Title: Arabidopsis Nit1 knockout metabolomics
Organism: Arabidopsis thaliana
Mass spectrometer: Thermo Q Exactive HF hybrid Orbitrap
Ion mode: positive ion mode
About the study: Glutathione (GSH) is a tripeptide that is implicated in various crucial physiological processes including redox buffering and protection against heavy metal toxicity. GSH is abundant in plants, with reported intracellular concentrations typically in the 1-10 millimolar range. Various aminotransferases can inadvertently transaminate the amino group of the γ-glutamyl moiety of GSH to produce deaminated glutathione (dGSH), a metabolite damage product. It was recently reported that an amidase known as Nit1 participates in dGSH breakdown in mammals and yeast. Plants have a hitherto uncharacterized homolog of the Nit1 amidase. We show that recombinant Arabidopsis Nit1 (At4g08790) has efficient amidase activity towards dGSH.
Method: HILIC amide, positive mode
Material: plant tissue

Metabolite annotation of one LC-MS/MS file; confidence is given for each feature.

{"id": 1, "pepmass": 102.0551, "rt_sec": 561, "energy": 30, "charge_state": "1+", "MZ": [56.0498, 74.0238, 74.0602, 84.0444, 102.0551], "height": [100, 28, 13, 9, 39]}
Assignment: The ion is C4H8NO2+. Likely class: Carboxylic acids and derivatives. Estimated probability 1.00.
Annotated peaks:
  102.0551 precursor
  84.0444 C4H6NO+ (loss of H2O)
  74.0602 C3H8NO+ (loss of CO)
  74.0238 C2H4NO2+ (loss of C2H4)
  56.0498 C3H6N+ (loss of CH2O2)

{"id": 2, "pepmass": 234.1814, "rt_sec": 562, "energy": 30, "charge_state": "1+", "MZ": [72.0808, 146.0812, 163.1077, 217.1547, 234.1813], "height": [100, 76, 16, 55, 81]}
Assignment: C10H24N3O3+; most likely C10H23N3O3 as [M+H]+. No structure assigned. Estimated probability 0.99.
Ranked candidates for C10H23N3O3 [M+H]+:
  0.17 NCCCCNCCCNC(=O)C(O)CO (in silico)
  0.05 NCCCNCCCCNC(=O)C(O)CO (in silico)
  0.78 other
Annotated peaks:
  234.1813 precursor
  217.1547 C10H21N2O3+ (loss of NH3)
  163.1077 C6H15N2O3+ (loss of C4H9N)
  146.0812 C6H12NO3+ (loss of C4H12N2)
  72.0808 C4H10N+ (loss of C6H14N2O3)

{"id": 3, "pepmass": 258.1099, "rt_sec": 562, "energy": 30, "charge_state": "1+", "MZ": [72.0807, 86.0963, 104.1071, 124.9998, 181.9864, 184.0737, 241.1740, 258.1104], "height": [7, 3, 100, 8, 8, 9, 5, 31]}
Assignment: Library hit: Glycero-3-phosphocholine; C8H20NO6P; [M+H]+; C[N+](C)(C)CCOP(=O)([O-])OCC(O)CO.
Annotated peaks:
  258.1104 precursor
  184.0737 C5H15NO4P+ (loss of C3H6O2)
  124.9998 C2H6O4P+ (loss of C6H15NO2)
  104.1071 C5H14NO+ (loss of C3H7O5P)
  86.0963 C5H12N+ (loss of C3H9O6P)

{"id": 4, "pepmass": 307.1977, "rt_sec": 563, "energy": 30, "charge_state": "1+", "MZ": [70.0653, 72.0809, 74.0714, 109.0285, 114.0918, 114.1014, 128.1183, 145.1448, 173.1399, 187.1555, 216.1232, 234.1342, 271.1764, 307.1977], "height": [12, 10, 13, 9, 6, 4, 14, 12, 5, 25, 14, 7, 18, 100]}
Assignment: C12H27N4O5+; most likely C12H26N4O5 as [M+H]+. No structure assigned. Estimated probability 0.90.
Annotated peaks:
  307.1977 precursor
  271.1764 C12H23N4O3+ (loss of 2 H2O)
  234.1342 C10H20NO5+ (loss of C2H7N3)
  216.1232 C10H18NO4+ (loss of C2H9N3O)
  187.1555 C8H19N4O+ (loss of C4H8O4)
  173.1399 C7H17N4O+ (loss of C5H10O4)
  145.1448 C6H17N4+ (loss of C6H10O5)
  128.1183 C6H14N3+ (loss of C6H13NO5)
  114.0918 C6H12NO+ (loss of C6H15N3O4)
  109.0285 C6H5O2+ (loss of C6H22N4O3)
  72.0809 C4H10N+
  70.0653 C4H8N+

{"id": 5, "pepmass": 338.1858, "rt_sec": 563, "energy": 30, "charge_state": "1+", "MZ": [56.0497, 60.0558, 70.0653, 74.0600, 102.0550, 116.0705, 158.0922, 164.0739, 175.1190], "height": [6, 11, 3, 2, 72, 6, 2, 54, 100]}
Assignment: C12H28N5O4S+ fits the precursor and fragments; [M+H]+ of C12H27N5O4S. Structure not assigned.
Annotated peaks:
  175.1190 C6H15N4O2+ (loss of C6H13NO2S)
  164.0739 C6H14NO2S+ (loss of C6H14N4O2)
  116.0705 C5H10NO2+
  102.0550 C4H8NO2+
  56.0497 C3H6N+

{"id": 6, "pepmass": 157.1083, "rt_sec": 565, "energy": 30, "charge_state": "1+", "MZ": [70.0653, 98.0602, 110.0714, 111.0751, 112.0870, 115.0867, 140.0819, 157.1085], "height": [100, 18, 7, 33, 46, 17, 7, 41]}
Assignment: The ion is C6H13N4O+. Likely class: Carboxylic acids and derivatives. Estimated probability 1.00.
Ranked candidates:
  0.30 Arginine, NC(N)=NCCCC(N)C(=O)O as [M+H-H2O]+
  0.08 1-carbamimidoylpyrrolidine-2-carboxamide, N=C(N)N1CCCC1C(N)=O as [M+H]+
  0.06 2-(2-oxopiperidin-3-yl)guanidine, NC(N)=NC1CCCNC1=O as [M+H]+
  0.05 3-amino-2-oxopiperidine-1-carboximidamide, N=C(N)N1CCCC(N)C1=O as [M+H]+
  0.51 other
Annotated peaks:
  157.1085 precursor
  140.0819 C6H10N3O+ (loss of NH3)
  115.0867 C5H11N2O+ (loss of CH2N2)
  112.0870 C5H10N3+ (loss of CH3NO)
  110.0714 C5H8N3+ (loss of CH5NO)
  98.0602 C5H8NO+ (loss of CH5N3)
  70.0653 C4H8N+ (loss of C2H5N3O)

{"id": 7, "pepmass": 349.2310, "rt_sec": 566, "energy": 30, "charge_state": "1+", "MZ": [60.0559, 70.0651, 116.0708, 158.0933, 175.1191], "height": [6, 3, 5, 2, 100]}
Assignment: The ion is C12H29N8O4+. Estimated probability 0.99.
Annotated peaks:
  175.1191 C6H15N4O2+ (loss of C6H14N4O2)
  116.0708 C5H10NO2+

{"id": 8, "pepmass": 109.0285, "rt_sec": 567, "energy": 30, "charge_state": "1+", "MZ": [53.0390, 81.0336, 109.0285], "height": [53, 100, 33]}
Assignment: The ion is C6H5O2+. Estimated probability 0.99.
Annotated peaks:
  109.0285 precursor
  81.0336 C5H5O+ (loss of CO)
  53.0390 C4H5+ (loss of C2O2)

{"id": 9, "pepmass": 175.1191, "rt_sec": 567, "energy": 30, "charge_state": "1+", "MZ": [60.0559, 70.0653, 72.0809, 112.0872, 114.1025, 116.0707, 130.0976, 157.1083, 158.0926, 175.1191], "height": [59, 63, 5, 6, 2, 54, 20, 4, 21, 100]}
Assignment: Putatively Arginine (C6H14N4O2, [M+H]+): NC(N)=NCCCC(N)C(=O)O Co-elutes with 5, which gives this ion as a fragment: possibly formed in the source.
Annotated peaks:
  175.1191 precursor
  158.0926 C6H12N3O2+ (loss of NH3)
  157.1083 C6H13N4O+ (loss of H2O)
  130.0976 C5H12N3O+ (loss of CH3NO)
  116.0707 C5H10NO2+ from *CCCC(N)C(=O)O
  114.1025 C5H12N3+ (loss of CH3NO2)
  112.0872 C5H10N3+ (loss of CH5NO2)
  72.0809 C4H10N+ (loss of C2H5N3O2)
  70.0653 C4H8N+ (loss of C2H7N3O2)

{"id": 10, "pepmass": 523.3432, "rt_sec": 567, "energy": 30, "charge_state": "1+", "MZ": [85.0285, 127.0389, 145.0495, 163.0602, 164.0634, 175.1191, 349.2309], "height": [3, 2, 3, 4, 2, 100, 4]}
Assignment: No annotation.

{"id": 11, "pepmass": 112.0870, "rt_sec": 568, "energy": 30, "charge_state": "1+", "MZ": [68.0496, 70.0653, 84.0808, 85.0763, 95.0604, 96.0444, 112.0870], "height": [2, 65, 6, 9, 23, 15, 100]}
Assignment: The ion is C5H10N3+. May be an in-source fragment. Estimated probability 1.00.
Annotated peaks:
  112.0870 precursor
  95.0604 C5H7N2+ (loss of NH3)
  85.0763 C4H9N2+ (loss of HCN)
  70.0653 C4H8N+ (loss of CH2N2)

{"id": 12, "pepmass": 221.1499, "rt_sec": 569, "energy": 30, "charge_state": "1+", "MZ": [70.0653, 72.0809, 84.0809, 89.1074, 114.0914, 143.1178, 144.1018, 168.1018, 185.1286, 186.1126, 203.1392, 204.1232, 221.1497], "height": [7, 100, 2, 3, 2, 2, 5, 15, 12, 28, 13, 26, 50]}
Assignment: C9H21N2O4+; most likely C9H20N2O4 as [M+H]+. No structure assigned. Estimated probability 0.99.
Ranked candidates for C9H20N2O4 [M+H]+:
  0.18 NCCCCNCC(=O)C(O)C(O)CO (in silico)
  0.07 2-(4-aminobutylamino)oxane-3,4,5-triol, NCCCCNC1OCC(O)C(O)C1O
  0.75 other
Annotated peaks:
  221.1497 precursor
  204.1232 C9H18NO4+ (loss of NH3)
  203.1392 C9H19N2O3+ (loss of H2O)
  186.1126 C9H16NO3+ (loss of H2O + NH3)
  185.1286 C9H17N2O2+ (loss of 2 H2O)
  168.1018 C9H14NO2+ (loss of 2 H2O + NH3)
  144.1018 C7H14NO2+ (loss of C2H7NO2)
  72.0809 C4H10N+ (loss of C5H11NO4)
  70.0653 C4H8N+ (loss of C5H13NO4)

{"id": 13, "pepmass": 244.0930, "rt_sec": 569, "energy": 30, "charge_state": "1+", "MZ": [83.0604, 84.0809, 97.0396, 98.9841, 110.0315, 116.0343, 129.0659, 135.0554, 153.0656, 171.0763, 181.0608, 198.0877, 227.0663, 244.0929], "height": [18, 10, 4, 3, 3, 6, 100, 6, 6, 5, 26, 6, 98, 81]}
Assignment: C9H14N3O5+; most likely C9H13N3O5 as [M+H]+. No structure assigned. Estimated probability 0.87.
Ranked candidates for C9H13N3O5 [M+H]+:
  0.06 gamma-Glutamyl-beta-cyanoalanine, N#CCC(NC(=O)CCC(N)C(=O)O)C(=O)O
  0.06 N#CCCC(NC(=O)CC(N)C(=O)O)C(=O)O (in silico)
  0.88 other
Annotated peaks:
  244.0929 precursor
  227.0663 C9H11N2O5+ (loss of NH3)
  198.0877 C8H12N3O3+ (loss of CH2O2)
  181.0608 C8H9N2O3+ (loss of CH5NO2)
  171.0763 C7H11N2O3+ (loss of C2H3NO2)
  153.0656 C7H9N2O2+ (loss of C2H5NO3)
  135.0554 C7H7N2O+ (loss of C2H7NO4)
  129.0659 C5H9N2O2+ (loss of C4H5NO3)
  116.0343 C4H6NO3+ (loss of C5H8N2O2)
  84.0809 C5H10N+ (loss of C4H4N2O5)
  83.0604 C4H7N2+ (loss of C5H7NO5)

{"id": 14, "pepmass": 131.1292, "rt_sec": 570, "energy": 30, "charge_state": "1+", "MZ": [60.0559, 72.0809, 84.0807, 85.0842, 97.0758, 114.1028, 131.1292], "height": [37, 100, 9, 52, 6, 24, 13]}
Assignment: The ion is C5H15N4+. Likely class: Organonitrogen compounds. Estimated probability 1.00.
Annotated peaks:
  131.1292 precursor
  114.1028 C5H12N3+ (loss of NH3)
  72.0809 C4H10N+ (loss of CH5N3)

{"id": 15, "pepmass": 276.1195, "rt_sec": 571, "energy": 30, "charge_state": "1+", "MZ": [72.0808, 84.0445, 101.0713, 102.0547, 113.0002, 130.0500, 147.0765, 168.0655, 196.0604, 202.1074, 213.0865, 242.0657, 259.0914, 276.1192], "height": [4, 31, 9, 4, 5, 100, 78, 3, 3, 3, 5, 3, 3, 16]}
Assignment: [M+H]+ of gamma-Glutamylglutamine (C10H17N3O6); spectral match. NC(=O)CCC(NC(=O)CCC(N)C(=O)O)C(=O)O Could also be Glu-Gln (NC(=O)CCC(NC(=O)C(N)CCC(=O)O)C(=O)O).
Annotated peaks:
  276.1192 precursor
  213.0865 C9H13N2O4+ (loss of CH5NO2)
  196.0604 C9H10NO4+ (loss of CH8N2O2)
  168.0655 C8H10NO3+ (loss of C2H8N2O3)
  147.0765 C5H11N2O3+ (loss of C5H7NO3)
  130.0500 C5H8NO3+ (loss of C5H10N2O3)
  102.0547 C4H8NO2+ (loss of C6H10N2O4)
  101.0713 C4H9N2O+ (loss of C6H9NO5)
  84.0445 C4H6NO+ (loss of C6H12N2O5)

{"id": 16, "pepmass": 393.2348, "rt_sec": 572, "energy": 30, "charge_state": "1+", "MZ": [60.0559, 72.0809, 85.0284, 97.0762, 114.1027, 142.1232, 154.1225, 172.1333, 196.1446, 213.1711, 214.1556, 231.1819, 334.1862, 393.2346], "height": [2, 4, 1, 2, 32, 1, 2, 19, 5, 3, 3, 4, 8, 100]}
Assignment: C16H33N4O7+; most likely C16H32N4O7 as [M+H]+. No structure assigned. Estimated probability 0.96.
Ranked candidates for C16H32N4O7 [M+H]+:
  0.09 CC(CCOC1OC(CO)C(O)C(O)C1O)C(=O)NCCCCNC(=N)N (in silico)
  0.07 CCC(COC1OC(CO)C(O)C(O)C1O)C(=O)NCCCCNC(=N)N (in silico)
  0.84 other
Annotated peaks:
  393.2346 precursor
  334.1862 C15H28NO7+ (loss of CH5N3)
  231.1819 C10H23N4O2+ (loss of C6H10O5)
  214.1556 C10H20N3O2+ (loss of C6H13NO5)
  213.1711 C10H21N4O+ (loss of C6H12O6)
  196.1446 C10H18N3O+ (loss of C6H15NO6)
  172.1333 C9H18NO2+
  154.1225 C9H16NO+
  114.1027 C5H12N3+
  97.0762 C5H9N2+
  85.0284 C4H5O2+
  72.0809 C4H10N+

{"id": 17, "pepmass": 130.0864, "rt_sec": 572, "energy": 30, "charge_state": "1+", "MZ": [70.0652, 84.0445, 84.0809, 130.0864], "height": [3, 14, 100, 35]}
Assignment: The ion is C6H12NO2+. Likely class: Carboxylic acids and derivatives. May be an in-source fragment. Estimated probability 1.00.
Annotated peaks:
  130.0864 precursor
  84.0809 C5H10N+ (loss of CH2O2)
  84.0445 C4H6NO+ (loss of C2H6O)

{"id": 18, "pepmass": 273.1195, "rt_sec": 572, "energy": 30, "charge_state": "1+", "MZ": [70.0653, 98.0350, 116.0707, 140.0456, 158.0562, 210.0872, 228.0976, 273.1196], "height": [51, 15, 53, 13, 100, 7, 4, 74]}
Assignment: C10H17N4O5+; most likely C10H16N4O5 as [M+H]+. No structure assigned. Estimated probability 0.96.
Ranked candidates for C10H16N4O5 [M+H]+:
  0.21 NC(CCCN=C1NC(=O)C(CC(=O)O)N1)C(=O)O (in silico)
  0.79 other
Annotated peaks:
  273.1196 precursor
  210.0872 C9H12N3O3+ (loss of CH5NO2)
  158.0562 C5H8N3O3+ (loss of C5H9NO2)
  140.0456 C5H6N3O2+ (loss of C5H11NO3)
  116.0707 C5H10NO2+ (loss of C5H7N3O3)
  98.0350 C3H4N3O+ (loss of C7H13NO4)
  70.0653 C4H8N+

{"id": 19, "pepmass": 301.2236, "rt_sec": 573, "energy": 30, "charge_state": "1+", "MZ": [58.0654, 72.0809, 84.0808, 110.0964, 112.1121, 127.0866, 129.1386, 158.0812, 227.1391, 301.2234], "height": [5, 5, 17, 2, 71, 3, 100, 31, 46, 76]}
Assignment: C14H29N4O3+; most likely C14H28N4O3 as [M+H]+. No structure assigned. Estimated probability 0.76.
Ranked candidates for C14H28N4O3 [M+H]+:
  0.15 NCCCNCCCCNCCCNC(=O)C=CC(=O)O (in silico)
  0.85 other
Annotated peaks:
  301.2234 precursor
  227.1391 C11H19N2O3+ (loss of C3H10N2)
  158.0812 C7H12NO3+ (loss of C7H17N3)
  129.1386 C7H17N2+ (loss of C7H12N2O3)
  112.1121 C7H14N+ (loss of C7H15N3O3)
  84.0808 C5H10N+
  72.0809 C4H10N+
  58.0654 C3H8N+

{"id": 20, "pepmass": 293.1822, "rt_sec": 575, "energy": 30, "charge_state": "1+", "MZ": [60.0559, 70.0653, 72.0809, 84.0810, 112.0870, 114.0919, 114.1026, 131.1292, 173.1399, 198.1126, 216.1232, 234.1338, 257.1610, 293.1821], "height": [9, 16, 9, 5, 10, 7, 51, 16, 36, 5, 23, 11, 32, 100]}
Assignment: C11H25N4O5+; most likely C11H24N4O5 as [M+H]+. No structure assigned. Estimated probability 0.99.
Ranked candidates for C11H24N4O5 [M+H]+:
  0.10 NC(N)=NCCCCNCC(=O)C(O)C(O)C(O)CO (in silico)
  0.05 NC(N)=NCCCCNC(C=O)C(O)C(O)C(O)CO (in silico)
  0.03 NC(N)=NCCCCNCC1(O)OCC(O)C(O)C1O (in silico)
  0.82 other
Annotated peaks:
  293.1821 precursor
  257.1610 C11H21N4O3+ (loss of 2 H2O)
  234.1338 C10H20NO5+ (loss of CH5N3)
  216.1232 C10H18NO4+ (loss of CH7N3O)
  198.1126 C10H16NO3+ (loss of CH9N3O2)
  173.1399 C7H17N4O+ (loss of C4H8O4)
  131.1292 C5H15N4+ (loss of C6H10O5)
  114.1026 C5H12N3+ (loss of C6H13NO5)
  114.0919 C6H12NO+ (loss of C5H13N3O4)
  112.0870 C5H10N3+ (loss of C6H15NO5)
  84.0810 C5H10N+
  72.0809 C4H10N+
  70.0653 C4H8N+

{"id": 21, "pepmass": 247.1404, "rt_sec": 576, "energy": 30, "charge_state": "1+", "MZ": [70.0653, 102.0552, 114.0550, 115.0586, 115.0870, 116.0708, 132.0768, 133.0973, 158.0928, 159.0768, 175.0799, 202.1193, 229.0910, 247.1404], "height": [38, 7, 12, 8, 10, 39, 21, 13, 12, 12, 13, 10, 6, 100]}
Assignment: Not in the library, but it fragments like Targinine (CNC(=N)NCCCC(N)C(=O)O) offset by +58.0055 = +C2H2O2. So [M+H]+ of C9H18N4O4. Treat the relationship as a lead only.
Annotated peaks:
  247.1404 precursor
  202.1193 C8H16N3O3+ (loss of CH3NO)
  158.0928 C6H12N3O2+ (loss of C3H7NO2)
  133.0973 C5H13N2O2+ (loss of C4H6N2O2)
  132.0768 C4H10N3O2+ (loss of C5H9NO2)
  116.0708 C5H10NO2+ (loss of C4H9N3O2)
  115.0870 C5H11N2O+ (loss of C4H8N2O3)
  70.0653 C4H8N+ (loss of C5H11N3O4)

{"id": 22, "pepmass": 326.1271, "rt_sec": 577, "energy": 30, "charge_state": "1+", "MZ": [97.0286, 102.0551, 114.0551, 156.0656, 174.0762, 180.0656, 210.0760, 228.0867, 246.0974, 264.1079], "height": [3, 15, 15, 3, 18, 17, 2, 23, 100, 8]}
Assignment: The ion is C12H24NO7S+. Estimated probability 0.94.
Annotated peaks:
  264.1079 C10H18NO7+ (loss of C2H6S)
  246.0974 C10H16NO6+ (loss of C2H8OS)
  228.0867 C10H14NO5+ (loss of C2H10O2S)
  180.0656 C9H10NO3+ (loss of C3H14O4S)
  174.0762 C7H12NO4+ (loss of C5H12O3S)
  114.0551 C5H8NO2+
  102.0551 C4H8NO2+

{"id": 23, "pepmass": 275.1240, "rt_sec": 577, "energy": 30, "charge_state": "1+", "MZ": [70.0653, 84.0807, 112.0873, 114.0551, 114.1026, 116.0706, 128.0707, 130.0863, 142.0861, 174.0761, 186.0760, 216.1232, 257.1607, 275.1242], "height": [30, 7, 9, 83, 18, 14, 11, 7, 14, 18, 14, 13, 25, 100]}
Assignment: C11H19N2O6+; most likely C11H18N2O6 as [M+H]+. No structure assigned. Estimated probability 0.95.
Annotated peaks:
  275.1242 precursor
  216.1232 C10H18NO4+ (loss of CHNO2)
  186.0760 C8H12NO4+ (loss of C3H7NO2)
  174.0761 C7H12NO4+ (loss of C4H7NO2)
  142.0861 C7H12NO2+ (loss of C4H7NO4)
  130.0863 C6H12NO2+ (loss of C5H7NO4)
  128.0707 C6H10NO2+ (loss of C5H9NO4)
  116.0706 C5H10NO2+ (loss of C6H9NO4)
  114.0551 C5H8NO2+ (loss of C6H11NO4)
  84.0807 C5H10N+ (loss of C6H9NO6)
  70.0653 C4H8N+

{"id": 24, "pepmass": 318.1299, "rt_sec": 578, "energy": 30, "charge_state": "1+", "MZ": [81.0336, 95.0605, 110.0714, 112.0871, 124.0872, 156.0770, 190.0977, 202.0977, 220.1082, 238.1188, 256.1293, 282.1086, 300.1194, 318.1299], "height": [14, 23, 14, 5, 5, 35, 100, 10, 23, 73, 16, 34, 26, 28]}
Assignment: C12H20N3O7+; most likely C12H19N3O7 as [M+H]+. No structure assigned. Estimated probability 0.99.
Ranked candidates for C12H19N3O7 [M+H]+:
  0.20 <small>D</small>-Fructose-<small>L</small>-histidine, O=C(O)C(Cc1cnc[nH]1)NCC(=O)C(O)C(O)C(O)CO
  0.12 N-(1-Deoxy-1-fructosyl)histidine, O=C(O)C(Cc1c[nH]cn1)NCC1(O)OC(CO)C(O)C1O
  0.05 O=C(O)C(Cc1cnc[nH]1)NCC1(O)OCC(O)C(O)C1O
  0.63 other
Annotated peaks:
  318.1299 precursor
  300.1194 C12H18N3O6+ (loss of H2O)
  282.1086 C12H16N3O5+ (loss of 2 H2O)
  256.1293 C11H18N3O4+ (loss of CH2O3)
  238.1188 C11H16N3O3+ (loss of CH4O4)
  220.1082 C11H14N3O2+ (loss of CH6O5)
  202.0977 C11H12N3O+ (loss of CH8O6)
  190.0977 C10H12N3O+ (loss of C2H8O6)
  156.0770 C6H10N3O2+ (loss of C6H10O5)
  124.0872 C6H10N3+ (loss of C6H10O7)
  112.0871 C5H10N3+
  110.0714 C5H8N3+
  95.0605 C5H7N2+
  81.0336 C5H5O+

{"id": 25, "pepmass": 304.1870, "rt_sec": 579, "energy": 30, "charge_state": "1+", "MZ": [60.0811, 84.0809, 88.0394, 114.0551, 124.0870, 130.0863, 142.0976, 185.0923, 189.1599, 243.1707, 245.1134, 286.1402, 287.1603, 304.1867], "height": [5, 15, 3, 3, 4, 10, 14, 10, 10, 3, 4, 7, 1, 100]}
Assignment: Best ion formula, uncertain: C13H26N3O5+. Estimated probability 0.81.
Annotated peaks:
  304.1867 precursor
  287.1603 C13H23N2O5+ (loss of NH3)
  245.1134 C10H17N2O5+ (loss of C3H9N)
  243.1707 C12H23N2O3+ (loss of CH3NO2)
  189.1599 C9H21N2O2+ (loss of C4H5NO3)
  185.0923 C8H13N2O3+ (loss of C5H13NO2)
  142.0976 C6H12N3O+ (loss of C7H14O4)
  130.0863 C6H12NO2+ (loss of C7H14N2O3)
  124.0870 C6H10N3+ (loss of C7H16O5)
  114.0551 C5H8NO2+ (loss of C8H18N2O3)
  88.0394 C3H6NO2+
  84.0809 C5H10N+
  60.0811 C3H10N+

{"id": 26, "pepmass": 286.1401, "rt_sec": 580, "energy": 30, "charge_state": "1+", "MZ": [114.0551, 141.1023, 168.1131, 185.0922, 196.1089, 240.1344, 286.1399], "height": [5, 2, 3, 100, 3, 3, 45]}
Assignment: The ion is C12H20N3O5+. Estimated probability 0.99.
Annotated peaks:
  286.1399 precursor
  185.0922 C8H13N2O3+ (loss of C4H7NO2)
  114.0551 C5H8NO2+ (loss of C7H12N2O3)

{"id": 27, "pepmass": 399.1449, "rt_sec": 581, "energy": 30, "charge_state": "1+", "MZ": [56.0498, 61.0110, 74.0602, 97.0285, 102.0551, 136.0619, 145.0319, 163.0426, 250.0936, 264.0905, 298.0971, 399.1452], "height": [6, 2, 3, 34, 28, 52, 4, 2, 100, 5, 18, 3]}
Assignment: [M+H]+, C15H22N6O5S, C[S+](CCC(N)C(=O)[O-])CC1OC(n2cnc3c(N)ncnc32)C(O)C1O, S-adenosyl-L-methionine [level 2].
Annotated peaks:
  399.1452 precursor
  298.0971 C11H16N5O3S+ (loss of C4H7NO2)
  264.0905 C10H18NO5S+ from *C1OC(C[S+](C)CCC(N)C(=O)[O-])C(O)C1O
  250.0936 C10H12N5O3+ from *CC1OC(n2cnc3c(N)ncnc32)C(O)C1O
  163.0426 C6H11O3S+
  145.0319 C6H9O2S+
  136.0619 C5H6N5+ protonated adenine
  102.0551 C4H8NO2+
  97.0285 C5H5O2+
  74.0602 C3H8NO+
  61.0110 C2H5S+
  56.0498 C3H6N+

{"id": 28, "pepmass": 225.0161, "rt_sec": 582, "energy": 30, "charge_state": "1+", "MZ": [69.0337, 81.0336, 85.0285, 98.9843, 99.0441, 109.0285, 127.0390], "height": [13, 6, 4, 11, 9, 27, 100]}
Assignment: The ion is C6H10O7P+. Estimated probability 1.00.
Annotated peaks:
  127.0390 C6H7O3+ (loss of H3PO4)
  109.0285 C6H5O2+ (loss of H5O5P)
  99.0441 C5H7O2+ (loss of CH3O5P)
  98.9843 H4O4P+ (loss of C6H6O3)
  81.0336 C5H5O+ (loss of CH5O6P)
  69.0337 C4H5O+ (loss of C2H5O6P)

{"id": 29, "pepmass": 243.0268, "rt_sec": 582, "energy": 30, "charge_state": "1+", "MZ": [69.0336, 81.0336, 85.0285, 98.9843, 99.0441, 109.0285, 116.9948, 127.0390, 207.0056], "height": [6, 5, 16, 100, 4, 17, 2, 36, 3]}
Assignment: The ion is C6H12O8P+. Estimated probability 1.00.
Annotated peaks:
  127.0390 C6H7O3+ (loss of H5O5P)
  109.0285 C6H5O2+ (loss of H7O6P)
  98.9843 H4O4P+ (loss of C6H8O4)
  85.0285 C4H5O2+ (loss of C2H7O6P)
  81.0336 C5H5O+ (loss of CH7O7P)
  69.0336 C4H5O+ (loss of C2H7O7P)

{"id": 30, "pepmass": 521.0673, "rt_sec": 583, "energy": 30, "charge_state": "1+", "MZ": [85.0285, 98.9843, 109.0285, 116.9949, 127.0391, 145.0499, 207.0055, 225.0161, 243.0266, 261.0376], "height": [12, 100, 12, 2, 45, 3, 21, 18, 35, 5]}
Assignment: The ion is C12H27O18P2+. Estimated probability 0.99.
Annotated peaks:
  261.0376 C6H14O9P+
  243.0266 C6H12O8P+
  225.0161 C6H10O7P+
  207.0055 C6H8O6P+
  127.0391 C6H7O3+
  109.0285 C6H5O2+
  98.9843 H4O4P+
  85.0285 C4H5O2+

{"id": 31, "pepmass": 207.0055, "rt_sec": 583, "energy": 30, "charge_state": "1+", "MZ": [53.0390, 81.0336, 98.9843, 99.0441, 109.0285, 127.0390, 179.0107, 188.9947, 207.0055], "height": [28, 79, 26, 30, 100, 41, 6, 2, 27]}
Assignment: The ion is C6H8O6P+. Estimated probability 1.00.
Annotated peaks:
  207.0055 precursor
  179.0107 C5H8O5P+ (loss of CO)
  127.0390 C6H7O3+ (loss of HPO3)
  109.0285 C6H5O2+ (loss of H3PO4)
  99.0441 C5H7O2+ (loss of CHO4P)
  98.9843 H4O4P+ (loss of C6H4O2)
  81.0336 C5H5O+ (loss of CH3O5P)
  53.0390 C4H5+ (loss of C2H3O6P)

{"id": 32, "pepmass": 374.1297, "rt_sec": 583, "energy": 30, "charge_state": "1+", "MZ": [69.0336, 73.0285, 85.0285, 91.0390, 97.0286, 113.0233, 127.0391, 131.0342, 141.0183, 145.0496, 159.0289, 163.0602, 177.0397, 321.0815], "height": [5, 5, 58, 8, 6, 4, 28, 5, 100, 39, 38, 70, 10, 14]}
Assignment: C12H24NO12+; most likely C12H20O12 as [M+NH4]+. No structure assigned. Estimated probability 0.99.
Annotated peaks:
  321.0815 C12H17O10+ (loss of 2 H2O + NH3)
  177.0397 C6H9O6+ (loss of C6H15NO6)
  163.0602 C6H11O5+
  159.0289 C6H7O5+
  145.0496 C6H9O4+
  141.0183 C6H5O4+
  131.0342 C5H7O4+
  127.0391 C6H7O3+
  113.0233 C5H5O3+
  97.0286 C5H5O2+
  91.0390 C3H7O3+
  85.0285 C4H5O2+
  73.0285 C3H5O2+
  69.0336 C4H5O+

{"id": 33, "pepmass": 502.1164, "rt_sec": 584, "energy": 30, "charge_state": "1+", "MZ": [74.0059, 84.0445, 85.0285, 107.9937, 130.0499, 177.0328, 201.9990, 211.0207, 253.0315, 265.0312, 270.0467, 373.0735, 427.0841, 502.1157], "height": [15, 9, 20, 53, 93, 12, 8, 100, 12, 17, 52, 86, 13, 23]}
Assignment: C16H28N3O11S2+; most likely C16H27N3O11S2 as [M+H]+. No structure assigned. Likely class: Carboxylic acids and derivatives. Estimated probability 0.98.
Ranked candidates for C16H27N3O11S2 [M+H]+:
  0.22 NC(CCC(=O)NC(CSSC1OC(CO)C(O)C(O)C1O)C(=O)NCC(=O)O)C(=O)O (in silico)
  0.78 other
Annotated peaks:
  502.1157 precursor
  427.0841 C14H23N2O9S2+ (loss of C2H5NO2)
  373.0735 C11H21N2O8S2+ (loss of C5H7NO3)
  130.0499 C5H8NO3+
  85.0285 C4H5O2+
  84.0445 C4H6NO+
  74.0059 C2H4NS+
